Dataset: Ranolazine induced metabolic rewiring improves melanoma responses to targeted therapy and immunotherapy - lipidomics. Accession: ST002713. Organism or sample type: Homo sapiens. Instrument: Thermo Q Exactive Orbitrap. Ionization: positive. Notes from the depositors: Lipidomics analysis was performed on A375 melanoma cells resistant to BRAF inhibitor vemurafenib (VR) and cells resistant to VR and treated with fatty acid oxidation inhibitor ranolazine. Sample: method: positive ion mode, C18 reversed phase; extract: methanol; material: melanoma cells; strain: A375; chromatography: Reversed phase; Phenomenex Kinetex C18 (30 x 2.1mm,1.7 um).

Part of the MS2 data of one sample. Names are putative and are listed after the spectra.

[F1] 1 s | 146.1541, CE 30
58.066 / 19 = C3H8N+
58.906 / 2
86.097 / 51 = C5H12N+
100.113 / 30 = C6H14N+
104.107 / 50 = C5H14NO+
113.045 / 2
114.128 / 2 = C7H16N+
128.107 / 8
128.144 / 12 = C8H18N+
129.152 / 3
146.154 / 100 = precursor
[F2] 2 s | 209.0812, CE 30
135.081 / 16 = C9H11O+
149.024 / 100 = C8H5O3+
182.832 / 3
191.144 / 3
[F3] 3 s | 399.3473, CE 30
57.071 / 53 = C4H9+
71.086 / 100 = C5H11+
92.102 / 70
111.044 / 73 = C6H7O2+
129.055 / 75 = C6H9O3+
147.066 / 61 = C6H11O4+
176.984 / 37
204.954 / 39
270.724 / 40
[F4] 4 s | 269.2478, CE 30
54.895 / 67
95.086 / 76 = C7H11+
97.101 / 65 = C7H13+
109.102 / 100 = C8H13+
154.849 / 69
[F5] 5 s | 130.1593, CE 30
57.071 / 2 = C4H9+
58.066 / 2
72.082 / 1
74.097 / 4 = C4H12N+
84.045 / 2
84.081 / 4
86.097 / 2 = C5H12N+
88.076 / 2
88.113 / 44 = C5H14N+
130.159 / 100 = precursor

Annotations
F1 (146.1541): Likely formula C8H19NO ([M+H]+, ion C8H20NO+).
Candidates for C8H19NO [M+H]+, with the chance of each: 31% N-ethyl-N-propylpropan-1-amine oxide, CCC[N+]([O-])(CC)CCC; 6% CCCC[N+](C)([O-])CCC (in silico); 63% something else
F2 (209.0812): Ion formula C11H13O4+; adduct and structure open. (p = 0.97)
F3 (399.3473): Ion formula C24H47O4+; adduct and structure open. Likely class: Fatty Acyls.
Candidates for C24H46O4 [M+H]+, with the chance of each: 6% bis(7-methyloctyl) hexanedioate, CC(C)CCCCCCOC(=O)CCCCC(=O)OCCCCCCC(C)C; 3% 6-(2-heptylundecoxy)-6-oxohexanoic acid, CCCCCCCCCC(CCCCCCC)COC(=O)CCCCC(=O)O; 3% bis(2-ethylheptyl) hexanedioate, CCCCCC(CC)COC(=O)CCCCC(=O)OCC(CC)CCCCC (in silico); 88% something else
F4 (269.2478): Ion formula C17H33O2+; adduct and structure open. (p = 0.93).
Candidates for C17H32O2 [M+H]+, with the chance of each: 26% 4-[3-(4-hydroxycyclohexyl)pentan-3-yl]cyclohexan-1-ol, CCC(CC)(C1CCC(O)CC1)C1CCC(O)CC1; 10% 2,4-Heptadecanedione, CCCCCCCCCCCCCC(=O)CC(C)=O; 7% CC(C)CC(C)C1CCC(C)C1CCC(C)OC=O; 3% CC1(O)CCC(C(C)(C)C2CCC(C)(O)CC2)CC1; 54% something else
F5 (130.1593): Ion formula C8H20N+; adduct and structure open.
